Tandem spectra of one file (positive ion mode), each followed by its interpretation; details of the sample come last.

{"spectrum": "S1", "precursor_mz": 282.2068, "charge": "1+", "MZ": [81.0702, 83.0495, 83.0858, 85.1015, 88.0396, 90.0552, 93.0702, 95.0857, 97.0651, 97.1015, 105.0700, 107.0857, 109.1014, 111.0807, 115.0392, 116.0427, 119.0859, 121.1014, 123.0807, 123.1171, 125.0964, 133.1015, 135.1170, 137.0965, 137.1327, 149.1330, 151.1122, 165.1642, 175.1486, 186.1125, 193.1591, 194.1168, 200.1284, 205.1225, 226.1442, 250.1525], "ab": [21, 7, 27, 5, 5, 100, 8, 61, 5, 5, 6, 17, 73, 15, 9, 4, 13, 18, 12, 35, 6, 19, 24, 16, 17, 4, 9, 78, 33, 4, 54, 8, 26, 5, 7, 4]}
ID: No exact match. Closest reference: FA 14:3 amide of alanine ([M+H]+ 294.2064), shifted by -12.0000 (-C). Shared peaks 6, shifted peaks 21. That gives C16H27NO3 ([M+H]+). Treat the relationship as a lead only. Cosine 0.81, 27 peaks. RT 9.6 min.
Peak assignments: m/z 81.0702 C6H9+; m/z 83.0495 C5H7O+; m/z 83.0858 C6H11+; m/z 90.0552 C3H8NO2+; m/z 93.0702 C7H9+; m/z 95.0857 C7H11+; m/z 97.0651 C6H9O+; m/z 97.1015 C7H13+; m/z 105.0700 C8H9+; m/z 107.0857 C8H11+; m/z 109.1014 C8H13+; m/z 119.0859 C9H11+; m/z 121.1014 C9H13+; m/z 123.0807 C8H11O+; m/z 123.1171 C9H15+; m/z 133.1015 C10H13+; m/z 135.1170 C10H15+; m/z 137.0965 C9H13O+; m/z 149.1330 C11H17+; m/z 165.1642 C12H21+; m/z 175.1486 C13H19+; m/z 186.1125 C9H16NO3+ loss of C7H12; m/z 193.1591 C13H21O+ loss of C3H7NO2; m/z 200.1284 C10H18NO3+ loss of C6H10

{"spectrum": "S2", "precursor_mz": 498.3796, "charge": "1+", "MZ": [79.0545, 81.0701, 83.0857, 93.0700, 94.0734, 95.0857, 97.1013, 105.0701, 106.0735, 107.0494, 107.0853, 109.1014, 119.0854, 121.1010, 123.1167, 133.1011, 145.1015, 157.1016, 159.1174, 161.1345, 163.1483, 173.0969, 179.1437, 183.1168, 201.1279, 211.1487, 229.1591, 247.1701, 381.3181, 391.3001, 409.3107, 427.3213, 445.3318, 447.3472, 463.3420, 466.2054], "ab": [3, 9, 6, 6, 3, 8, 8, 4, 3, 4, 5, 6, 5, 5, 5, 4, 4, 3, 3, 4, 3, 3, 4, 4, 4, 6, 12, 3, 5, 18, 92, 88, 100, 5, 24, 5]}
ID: C28H52NO6+; most likely C28H48O6 as [M+NH4]+. No structure assigned. Likely class: Steroids and steroid derivatives. RT 9.2 min.
Peak assignments: m/z 81.0701 C6H9+; m/z 83.0857 C6H11+; m/z 93.0700 C7H9+; m/z 95.0857 C7H11+; m/z 97.1013 C7H13+; m/z 105.0701 C8H9+; m/z 107.0853 C8H11+; m/z 109.1014 C8H13+; m/z 119.0854 C9H11+; m/z 121.1010 C9H13+; m/z 123.1167 C9H15+; m/z 145.1015 C11H13+; m/z 183.1168 C14H15+; m/z 211.1487 C16H19+; m/z 229.1591 C16H21O+; m/z 409.3107 C28H41O2+ loss of H11NO4; m/z 427.3213 C28H43O3+ loss of H9NO3; m/z 445.3318 C28H45O4+ loss of 2 H2O + NH3; m/z 463.3420 C28H47O5+ loss of H2O + NH3
Possible structures for C28H48O6 [M+NH4]+ (probability): CC(C)C(CCC(C)C1CCC2C3C(O)CC4CC(O)C(O)CC4(C)C3CC(O)C12C)C(=O)O, p=6%; CC(CCC(C)(O)C(C)C(=O)O)C1CCC2C3C(O)CC4CC(O)CCC4(C)C3CC(O)C12C, p=4%; not listed, p=90%

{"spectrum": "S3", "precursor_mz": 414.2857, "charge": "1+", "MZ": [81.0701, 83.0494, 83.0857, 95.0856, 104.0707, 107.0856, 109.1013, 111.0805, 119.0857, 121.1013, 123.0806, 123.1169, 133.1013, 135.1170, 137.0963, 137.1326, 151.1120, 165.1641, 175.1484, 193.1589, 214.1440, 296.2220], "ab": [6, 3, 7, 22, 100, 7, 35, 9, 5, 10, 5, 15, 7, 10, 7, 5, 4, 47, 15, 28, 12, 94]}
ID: C22H40NO6+; most likely C22H39NO6 as [M+H]+. No structure assigned. RT 9.9 min.
Peak assignments: m/z 81.0701 C6H9+; m/z 83.0857 C6H11+; m/z 95.0856 C7H11+; m/z 104.0707 C4H10NO2+; m/z 107.0856 C8H11+; m/z 109.1013 C8H13+; m/z 111.0805 C7H11O+; m/z 119.0857 C9H11+; m/z 121.1013 C9H13+; m/z 123.0806 C8H11O+; m/z 123.1169 C9H15+; m/z 133.1013 C10H13+; m/z 135.1170 C10H15+; m/z 137.0963 C9H13O+; m/z 137.1326 C10H17+; m/z 165.1641 C12H21+; m/z 175.1484 C13H19+; m/z 193.1589 C13H21O+; m/z 214.1440 C11H20NO3+; m/z 296.2220 C17H30NO3+

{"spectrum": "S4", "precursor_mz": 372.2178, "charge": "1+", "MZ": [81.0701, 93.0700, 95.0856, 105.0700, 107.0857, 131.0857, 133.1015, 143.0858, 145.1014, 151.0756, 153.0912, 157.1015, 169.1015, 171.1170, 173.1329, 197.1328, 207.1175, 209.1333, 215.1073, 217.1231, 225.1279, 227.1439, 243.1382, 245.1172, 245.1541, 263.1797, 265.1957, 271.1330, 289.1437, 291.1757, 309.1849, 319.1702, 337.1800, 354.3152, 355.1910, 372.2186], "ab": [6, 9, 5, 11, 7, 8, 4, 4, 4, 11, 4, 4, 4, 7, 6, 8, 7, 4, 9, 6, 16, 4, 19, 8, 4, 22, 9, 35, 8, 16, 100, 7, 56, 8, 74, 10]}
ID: C22H30NO4+; most likely C22H26O4 as [M+NH4]+. No structure assigned. RT 10.0 min.
Peak assignments: m/z 81.0701 C6H9+; m/z 93.0700 C7H9+; m/z 95.0856 C7H11+; m/z 105.0700 C8H9+; m/z 107.0857 C8H11+; m/z 131.0857 C10H11+; m/z 133.1015 C10H13+; m/z 143.0858 C11H11+; m/z 145.1014 C11H13+; m/z 151.0756 C9H11O2+; m/z 153.0912 C9H13O2+; m/z 157.1015 C12H13+; m/z 169.1015 C13H13+; m/z 171.1170 C13H15+; m/z 173.1329 C13H17+; m/z 197.1328 C15H17+; m/z 207.1175 C16H15+; m/z 209.1333 C16H17+; m/z 215.1073 C14H15O2+; m/z 217.1231 C14H17O2+; m/z 225.1279 C16H17O+; m/z 227.1439 C16H19O+; m/z 243.1382 C16H19O2+; m/z 245.1172 C15H17O3+; m/z 245.1541 C16H21O2+; m/z 263.1797 C20H23+; m/z 265.1957 C20H25+; m/z 271.1330 C17H19O3+; m/z 289.1437 C17H21O4+ loss of C5H9N; m/z 291.1757 C21H23O+ loss of CH7NO3; m/z 309.1849 C21H25O2+ loss of CH5NO2; m/z 319.1702 C22H23O2+ loss of 2 H2O + NH3; m/z 337.1800 C22H25O3+ loss of H2O + NH3; m/z 355.1910 C22H27O4+ loss of NH3; m/z 372.2186 precursor

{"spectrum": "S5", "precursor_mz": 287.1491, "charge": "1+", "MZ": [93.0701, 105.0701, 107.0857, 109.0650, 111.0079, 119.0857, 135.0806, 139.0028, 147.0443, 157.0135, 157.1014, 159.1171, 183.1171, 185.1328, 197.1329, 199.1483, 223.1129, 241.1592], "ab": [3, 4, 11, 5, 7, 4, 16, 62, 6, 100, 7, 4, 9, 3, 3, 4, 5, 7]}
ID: Composition C14H23O6+; not identified further. Likely class: Carboxylic acids and derivatives. RT 9.3 min.
Peak assignments: m/z 105.0701 C8H9+; m/z 107.0857 C8H11+; m/z 109.0650 C7H9O+; m/z 111.0079 C5H3O3+; m/z 135.0806 C9H11O+; m/z 147.0443 C9H7O2+; m/z 157.0135 C6H5O5+; m/z 157.1014 C12H13+

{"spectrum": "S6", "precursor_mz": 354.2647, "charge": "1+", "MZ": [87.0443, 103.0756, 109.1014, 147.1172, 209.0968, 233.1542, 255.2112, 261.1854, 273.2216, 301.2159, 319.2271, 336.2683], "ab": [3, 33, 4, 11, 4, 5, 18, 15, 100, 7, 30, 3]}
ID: C20H36NO4+; most likely C20H32O4 as [M+NH4]+. No structure assigned. RT 9.8 min.
Peak assignments: m/z 103.0756 C5H11O2+; m/z 109.1014 C8H13+; m/z 147.1172 C11H15+; m/z 255.2112 C19H27+ loss of CH9NO4; m/z 261.1854 C17H25O2+ loss of C3H11NO2; m/z 273.2216 C19H29O+ loss of CH7NO3; m/z 301.2159 C20H29O2+ loss of 2 H2O + NH3; m/z 319.2271 C20H31O3+ loss of H2O + NH3

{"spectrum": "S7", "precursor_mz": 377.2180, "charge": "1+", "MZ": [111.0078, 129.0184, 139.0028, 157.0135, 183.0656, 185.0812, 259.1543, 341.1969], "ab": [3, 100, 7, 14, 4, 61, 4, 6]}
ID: C18H33O8+; most likely C18H32O8 as [M+H]+. No structure assigned. RT 9.4 min.
Peak assignments: m/z 129.0184 C5H5O4+; m/z 157.0135 C6H5O5+; m/z 185.0812 C9H13O4+; m/z 259.1543 C13H23O5+; m/z 341.1969 C18H29O6+ loss of 2 H2O

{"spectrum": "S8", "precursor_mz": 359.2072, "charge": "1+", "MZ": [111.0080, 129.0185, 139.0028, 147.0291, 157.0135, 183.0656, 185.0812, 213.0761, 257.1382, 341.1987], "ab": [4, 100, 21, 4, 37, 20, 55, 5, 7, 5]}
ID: Composition C18H31O7+; not identified further. Likely class: Carboxylic acids and derivatives. RT 9.3 min.
Peak assignments: m/z 111.0080 C5H3O3+; m/z 129.0185 C5H5O4+; m/z 157.0135 C6H5O5+; m/z 183.0656 C9H11O4+; m/z 185.0812 C9H13O4+; m/z 213.0761 C10H13O5+; m/z 257.1382 C13H21O5+

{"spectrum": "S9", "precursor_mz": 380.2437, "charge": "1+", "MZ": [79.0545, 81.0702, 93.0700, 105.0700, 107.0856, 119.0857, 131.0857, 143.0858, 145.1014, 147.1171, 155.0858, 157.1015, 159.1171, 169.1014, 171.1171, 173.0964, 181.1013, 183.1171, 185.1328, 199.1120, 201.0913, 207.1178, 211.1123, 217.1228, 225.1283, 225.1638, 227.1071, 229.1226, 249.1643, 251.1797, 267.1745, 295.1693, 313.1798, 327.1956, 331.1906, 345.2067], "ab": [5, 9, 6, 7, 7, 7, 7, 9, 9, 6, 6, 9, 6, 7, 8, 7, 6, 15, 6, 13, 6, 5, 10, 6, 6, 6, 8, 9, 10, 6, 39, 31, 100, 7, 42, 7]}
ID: C21H34NO5+; most likely C21H30O5 as [M+NH4]+. No structure assigned. RT 9.8 min.
Peak assignments: m/z 79.0545 C6H7+; m/z 81.0702 C6H9+; m/z 93.0700 C7H9+; m/z 105.0700 C8H9+; m/z 107.0856 C8H11+; m/z 119.0857 C9H11+; m/z 131.0857 C10H11+; m/z 143.0858 C11H11+; m/z 145.1014 C11H13+; m/z 147.1171 C11H15+; m/z 155.0858 C12H11+; m/z 157.1015 C12H13+; m/z 159.1171 C12H15+; m/z 169.1014 C13H13+; m/z 171.1171 C13H15+; m/z 173.0964 C12H13O+; m/z 181.1013 C14H13+; m/z 183.1171 C14H15+; m/z 185.1328 C14H17+; m/z 199.1120 C14H15O+; m/z 201.0913 C13H13O2+; m/z 207.1178 C16H15+; m/z 217.1228 C14H17O2+; m/z 249.1643 C19H21+; m/z 251.1797 C19H23+; m/z 267.1745 C19H23O+; m/z 295.1693 C20H23O2+ loss of CH11NO3; m/z 313.1798 C20H25O3+ loss of CH9NO2; m/z 327.1956 C21H27O3+ loss of 2 H2O + NH3; m/z 331.1906 C20H27O4+ loss of CH7NO; m/z 345.2067 C21H29O4+ loss of H2O + NH3

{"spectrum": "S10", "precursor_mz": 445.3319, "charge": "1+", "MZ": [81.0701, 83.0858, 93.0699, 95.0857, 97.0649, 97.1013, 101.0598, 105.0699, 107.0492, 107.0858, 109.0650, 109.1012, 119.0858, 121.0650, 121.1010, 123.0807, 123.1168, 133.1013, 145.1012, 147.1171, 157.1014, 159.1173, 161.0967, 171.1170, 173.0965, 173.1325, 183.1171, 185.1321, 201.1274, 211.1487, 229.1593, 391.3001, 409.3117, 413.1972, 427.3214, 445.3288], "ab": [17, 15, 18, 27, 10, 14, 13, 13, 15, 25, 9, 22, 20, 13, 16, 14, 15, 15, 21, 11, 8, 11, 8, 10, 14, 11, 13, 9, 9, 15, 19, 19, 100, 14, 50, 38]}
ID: Composition C28H45O4+; not identified further. RT 9.2 min.
Peak assignments: m/z 81.0701 C6H9+; m/z 83.0858 C6H11+; m/z 93.0699 C7H9+; m/z 95.0857 C7H11+; m/z 97.0649 C6H9O+; m/z 97.1013 C7H13+; m/z 101.0598 C5H9O2+; m/z 105.0699 C8H9+; m/z 107.0492 C7H7O+; m/z 107.0858 C8H11+; m/z 109.0650 C7H9O+; m/z 109.1012 C8H13+; m/z 119.0858 C9H11+; m/z 121.0650 C8H9O+; m/z 121.1010 C9H13+; m/z 123.0807 C8H11O+; m/z 123.1168 C9H15+; m/z 133.1013 C10H13+; m/z 145.1012 C11H13+; m/z 147.1171 C11H15+; m/z 157.1014 C12H13+; m/z 159.1173 C12H15+; m/z 161.0967 C11H13O+; m/z 171.1170 C13H15+; m/z 173.0965 C12H13O+; m/z 173.1325 C13H17+; m/z 183.1171 C14H15+; m/z 185.1321 C14H17+; m/z 201.1274 C14H17O+; m/z 211.1487 C16H19+; m/z 229.1593 C16H21O+; m/z 391.3001 C28H39O+ loss of 3 H2O; m/z 409.3117 C28H41O2+ loss of 2 H2O; m/z 427.3214 C28H43O3+ loss of H2O; m/z 445.3288 precursor

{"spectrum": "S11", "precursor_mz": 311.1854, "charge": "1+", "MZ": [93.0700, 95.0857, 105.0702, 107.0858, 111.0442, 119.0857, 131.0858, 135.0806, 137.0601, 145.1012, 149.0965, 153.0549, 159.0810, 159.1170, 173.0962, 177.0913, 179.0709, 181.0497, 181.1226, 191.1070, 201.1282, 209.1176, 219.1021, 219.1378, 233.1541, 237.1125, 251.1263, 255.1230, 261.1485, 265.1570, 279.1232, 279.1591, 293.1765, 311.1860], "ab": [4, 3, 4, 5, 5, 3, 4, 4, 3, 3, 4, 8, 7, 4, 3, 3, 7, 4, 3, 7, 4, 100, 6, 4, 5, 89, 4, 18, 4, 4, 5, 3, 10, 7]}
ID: Tentative composition C17H27O5+. RT 9.2 min.
Peak assignments: m/z 107.0858 C8H11+; m/z 111.0442 C6H7O2+; m/z 153.0549 C8H9O3+; m/z 159.0810 C11H11O+; m/z 159.1170 C12H15+; m/z 179.0709 C10H11O3+; m/z 181.0497 C9H9O4+; m/z 191.1070 C12H15O2+; m/z 209.1176 C12H17O3+; m/z 219.1378 C14H19O2+ loss of C3H8O3; m/z 233.1541 C15H21O2+ loss of C2H6O3; m/z 237.1125 C13H17O4+ loss of C4H10O; m/z 255.1230 C13H19O5+ loss of C4H8; m/z 261.1485 C16H21O3+ loss of CH6O2; m/z 311.1860 precursor

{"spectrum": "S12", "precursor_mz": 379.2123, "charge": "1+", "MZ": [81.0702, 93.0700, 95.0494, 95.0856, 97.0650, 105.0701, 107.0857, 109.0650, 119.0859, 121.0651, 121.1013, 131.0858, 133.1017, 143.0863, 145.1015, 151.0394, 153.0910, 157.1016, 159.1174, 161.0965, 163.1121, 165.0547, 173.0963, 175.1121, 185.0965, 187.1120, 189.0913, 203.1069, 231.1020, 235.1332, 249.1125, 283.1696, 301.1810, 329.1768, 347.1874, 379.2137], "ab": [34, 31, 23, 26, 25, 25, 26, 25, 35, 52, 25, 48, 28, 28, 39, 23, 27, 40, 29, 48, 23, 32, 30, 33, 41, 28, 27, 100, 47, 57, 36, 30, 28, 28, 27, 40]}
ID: Composition C21H31O6+; not identified further. RT 9.3 min.
Peak assignments: m/z 81.0702 C6H9+; m/z 93.0700 C7H9+; m/z 95.0494 C6H7O+; m/z 95.0856 C7H11+; m/z 97.0650 C6H9O+; m/z 105.0701 C8H9+; m/z 107.0857 C8H11+; m/z 109.0650 C7H9O+; m/z 119.0859 C9H11+; m/z 121.0651 C8H9O+; m/z 121.1013 C9H13+; m/z 131.0858 C10H11+; m/z 133.1017 C10H13+; m/z 143.0863 C11H11+; m/z 145.1015 C11H13+; m/z 151.0394 C8H7O3+; m/z 153.0910 C9H13O2+; m/z 157.1016 C12H13+; m/z 159.1174 C12H15+; m/z 161.0965 C11H13O+; m/z 163.1121 C11H15O+; m/z 165.0547 C9H9O3+; m/z 173.0963 C12H13O+; m/z 175.1121 C12H15O+; m/z 185.0965 C13H13O+; m/z 187.1120 C13H15O+; m/z 189.0913 C12H13O2+; m/z 203.1069 C13H15O2+; m/z 231.1020 C14H15O3+; m/z 235.1332 C14H19O3+; m/z 249.1125 C14H17O4+; m/z 283.1696 C19H23O2+ loss of C2H8O4; m/z 301.1810 C19H25O3+ loss of C2H6O3; m/z 379.2137 precursor

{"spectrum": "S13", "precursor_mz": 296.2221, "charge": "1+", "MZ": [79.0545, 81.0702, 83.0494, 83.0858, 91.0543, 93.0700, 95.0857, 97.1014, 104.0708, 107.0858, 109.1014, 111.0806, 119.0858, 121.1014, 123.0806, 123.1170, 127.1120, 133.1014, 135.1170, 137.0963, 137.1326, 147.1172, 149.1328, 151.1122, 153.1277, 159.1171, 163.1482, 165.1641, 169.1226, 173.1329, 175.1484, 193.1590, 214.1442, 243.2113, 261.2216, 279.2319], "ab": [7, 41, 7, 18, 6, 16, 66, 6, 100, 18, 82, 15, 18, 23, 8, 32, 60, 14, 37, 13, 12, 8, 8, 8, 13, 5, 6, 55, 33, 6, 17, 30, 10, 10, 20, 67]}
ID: Composition C17H30NO3+; not identified further. RT 10.2 min.
Peak assignments: m/z 79.0545 C6H7+; m/z 81.0702 C6H9+; m/z 83.0494 C5H7O+; m/z 83.0858 C6H11+; m/z 91.0543 C7H7+; m/z 93.0700 C7H9+; m/z 95.0857 C7H11+; m/z 97.1014 C7H13+; m/z 104.0708 C4H10NO2+; m/z 107.0858 C8H11+; m/z 109.1014 C8H13+; m/z 111.0806 C7H11O+; m/z 119.0858 C9H11+; m/z 121.1014 C9H13+; m/z 123.0806 C8H11O+; m/z 123.1170 C9H15+; m/z 127.1120 C8H15O+; m/z 133.1014 C10H13+; m/z 135.1170 C10H15+; m/z 137.0963 C9H13O+; m/z 137.1326 C10H17+; m/z 147.1172 C11H15+; m/z 149.1328 C11H17+; m/z 151.1122 C10H15O+; m/z 153.1277 C10H17O+; m/z 159.1171 C12H15+; m/z 163.1482 C12H19+; m/z 165.1641 C12H21+; m/z 169.1226 C10H17O2+; m/z 175.1484 C13H19+; m/z 193.1590 C13H21O+; m/z 214.1442 C11H20NO3+ loss of C6H10

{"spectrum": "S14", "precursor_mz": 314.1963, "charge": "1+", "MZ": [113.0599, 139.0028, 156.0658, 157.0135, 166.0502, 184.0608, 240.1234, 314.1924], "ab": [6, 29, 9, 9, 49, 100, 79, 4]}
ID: Composition C16H28NO5+; not identified further. RT 9.6 min.
Peak assignments: m/z 113.0599 C6H9O2+; m/z 156.0658 C7H10NO3+; m/z 157.0135 C6H5O5+; m/z 166.0502 C8H8NO3+; m/z 184.0608 C8H10NO4+; m/z 240.1234 C12H18NO4+ loss of C4H10O

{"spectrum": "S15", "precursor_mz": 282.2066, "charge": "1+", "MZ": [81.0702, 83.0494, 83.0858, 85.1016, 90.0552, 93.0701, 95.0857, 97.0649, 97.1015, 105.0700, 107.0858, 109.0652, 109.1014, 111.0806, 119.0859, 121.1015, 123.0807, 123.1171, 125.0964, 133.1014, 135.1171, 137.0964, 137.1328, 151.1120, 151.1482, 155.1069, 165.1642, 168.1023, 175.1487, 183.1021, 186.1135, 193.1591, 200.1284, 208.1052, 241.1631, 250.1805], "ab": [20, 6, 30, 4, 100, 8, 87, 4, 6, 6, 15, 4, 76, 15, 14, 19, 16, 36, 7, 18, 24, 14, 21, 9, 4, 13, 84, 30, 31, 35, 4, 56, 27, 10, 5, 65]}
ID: Composition C16H28NO3+; not identified further. RT 9.3 min.
Peak assignments: m/z 81.0702 C6H9+; m/z 83.0494 C5H7O+; m/z 83.0858 C6H11+; m/z 90.0552 C3H8NO2+; m/z 93.0701 C7H9+; m/z 95.0857 C7H11+; m/z 97.0649 C6H9O+; m/z 97.1015 C7H13+; m/z 105.0700 C8H9+; m/z 107.0858 C8H11+; m/z 109.0652 C7H9O+; m/z 109.1014 C8H13+; m/z 111.0806 C7H11O+; m/z 119.0859 C9H11+; m/z 121.1015 C9H13+; m/z 123.0807 C8H11O+; m/z 123.1171 C9H15+; m/z 125.0964 C8H13O+; m/z 133.1014 C10H13+; m/z 135.1171 C10H15+; m/z 137.0964 C9H13O+; m/z 137.1328 C10H17+; m/z 151.1120 C10H15O+; m/z 155.1069 C9H15O2+; m/z 165.1642 C12H21+; m/z 168.1023 C9H14NO2+; m/z 175.1487 C13H19+; m/z 183.1021 C10H15O3+ loss of C6H13N; m/z 186.1135 C9H16NO3+ loss of C7H12; m/z 193.1591 C13H21O+ loss of C3H7NO2; m/z 200.1284 C10H18NO3+ loss of C6H10; m/z 250.1805 C15H24NO2+ loss of CH4O

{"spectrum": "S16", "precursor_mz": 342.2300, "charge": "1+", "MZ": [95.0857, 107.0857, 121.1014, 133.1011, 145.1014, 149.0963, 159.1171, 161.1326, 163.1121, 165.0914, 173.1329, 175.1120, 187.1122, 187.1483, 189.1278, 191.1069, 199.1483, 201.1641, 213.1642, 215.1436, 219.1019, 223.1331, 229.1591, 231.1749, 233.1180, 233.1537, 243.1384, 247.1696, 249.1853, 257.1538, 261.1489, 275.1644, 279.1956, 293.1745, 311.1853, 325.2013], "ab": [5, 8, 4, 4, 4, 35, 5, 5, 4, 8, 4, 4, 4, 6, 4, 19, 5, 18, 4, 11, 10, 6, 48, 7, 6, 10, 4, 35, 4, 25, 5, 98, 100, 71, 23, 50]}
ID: C18H32NO5+; most likely C18H28O5 as [M+NH4]+. No structure assigned. RT 10.0 min.
Peak assignments: m/z 95.0857 C7H11+; m/z 107.0857 C8H11+; m/z 121.1014 C9H13+; m/z 133.1011 C10H13+; m/z 149.0963 C10H13O+; m/z 159.1171 C12H15+; m/z 161.1326 C12H17+; m/z 165.0914 C10H13O2+; m/z 173.1329 C13H17+; m/z 187.1122 C13H15O+; m/z 187.1483 C14H19+; m/z 199.1483 C15H19+; m/z 201.1641 C15H21+; m/z 215.1436 C15H19O+; m/z 223.1331 C13H19O3+; m/z 229.1591 C16H21O+; m/z 231.1749 C16H23O+; m/z 233.1537 C15H21O2+; m/z 243.1384 C16H19O2+ loss of C2H13NO3; m/z 247.1696 C16H23O2+ loss of C2H9NO3; m/z 257.1538 C17H21O2+ loss of CH11NO3; m/z 261.1489 C16H21O3+ loss of C2H11NO2; m/z 275.1644 C17H23O3+ loss of CH9NO2; m/z 279.1956 C17H27O3+ loss of CH5NO2; m/z 293.1745 C17H25O4+ loss of CH7NO; m/z 311.1853 C17H27O5+ loss of CH5N; m/z 325.2013 C18H29O5+ loss of NH3

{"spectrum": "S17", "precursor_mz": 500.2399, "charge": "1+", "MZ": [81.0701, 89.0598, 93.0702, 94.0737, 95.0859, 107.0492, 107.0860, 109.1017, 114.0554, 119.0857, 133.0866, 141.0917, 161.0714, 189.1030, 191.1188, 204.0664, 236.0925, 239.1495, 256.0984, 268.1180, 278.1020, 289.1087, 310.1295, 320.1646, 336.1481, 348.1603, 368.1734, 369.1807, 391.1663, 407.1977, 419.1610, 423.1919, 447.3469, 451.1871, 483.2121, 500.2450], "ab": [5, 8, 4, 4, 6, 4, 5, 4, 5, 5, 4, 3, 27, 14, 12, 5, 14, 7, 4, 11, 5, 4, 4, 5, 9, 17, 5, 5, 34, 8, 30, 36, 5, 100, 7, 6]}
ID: C26H34N3O7+; most likely C26H30N2O7 as [M+NH4]+. No structure assigned. RT 9.5 min.
Peak assignments: m/z 81.0701 C6H9+; m/z 93.0702 C7H9+; m/z 95.0859 C7H11+; m/z 107.0492 C7H7O+; m/z 107.0860 C8H11+; m/z 114.0554 C5H8NO2+; m/z 119.0857 C9H11+; m/z 161.0714 C9H9N2O+; m/z 189.1030 C11H13N2O+; m/z 191.1188 C11H15N2O+; m/z 204.0664 C11H10NO3+; m/z 236.0925 C12H14NO4+; m/z 239.1495 C10H23O6+; m/z 268.1180 C13H18NO5+; m/z 278.1020 C14H16NO5+; m/z 289.1087 C16H17O5+; m/z 320.1646 C21H22NO2+; m/z 348.1603 C22H22NO3+; m/z 369.1807 C21H25N2O4+; m/z 391.1663 C23H23N2O4+; m/z 407.1977 C24H27N2O4+ loss of C2H7NO3; m/z 419.1610 C24H23N2O5+ loss of C2H11NO2; m/z 423.1919 C24H27N2O5+ loss of C2H7NO2; m/z 451.1871 C25H27N2O6+ loss of CH7NO; m/z 483.2121 C26H31N2O7+ loss of NH3; m/z 500.2450 precursor

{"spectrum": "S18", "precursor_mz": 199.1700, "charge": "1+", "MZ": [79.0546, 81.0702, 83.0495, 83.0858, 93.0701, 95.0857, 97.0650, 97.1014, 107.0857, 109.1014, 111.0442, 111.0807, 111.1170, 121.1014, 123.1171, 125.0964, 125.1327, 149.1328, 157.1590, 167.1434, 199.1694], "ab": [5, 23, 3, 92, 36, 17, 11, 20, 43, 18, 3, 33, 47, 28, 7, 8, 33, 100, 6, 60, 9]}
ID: Composition C12H23O2+; not identified further. RT 9.5 min.
Peak assignments: m/z 79.0546 C6H7+; m/z 81.0702 C6H9+; m/z 83.0858 C6H11+; m/z 93.0701 C7H9+; m/z 95.0857 C7H11+; m/z 97.0650 C6H9O+; m/z 97.1014 C7H13+; m/z 107.0857 C8H11+ loss of C4H12O2; m/z 109.1014 C8H13+ loss of C4H10O2; m/z 111.0807 C7H11O+ loss of C5H12O; m/z 111.1170 C8H15+ loss of C4H8O2; m/z 121.1014 C9H13+ loss of C3H10O2; m/z 123.1171 C9H15+ loss of C3H8O2; m/z 125.0964 C8H13O+ loss of C4H10O; m/z 125.1327 C9H17+ loss of C3H6O2; m/z 149.1328 C11H17+ loss of CH6O2; m/z 157.1590 C10H21O+ loss of C2H2O; m/z 167.1434 C11H19O+ loss of CH4O; m/z 199.1694 precursor

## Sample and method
Source given for the study: environmental samples
Acquired on: Q Exactive
Preparation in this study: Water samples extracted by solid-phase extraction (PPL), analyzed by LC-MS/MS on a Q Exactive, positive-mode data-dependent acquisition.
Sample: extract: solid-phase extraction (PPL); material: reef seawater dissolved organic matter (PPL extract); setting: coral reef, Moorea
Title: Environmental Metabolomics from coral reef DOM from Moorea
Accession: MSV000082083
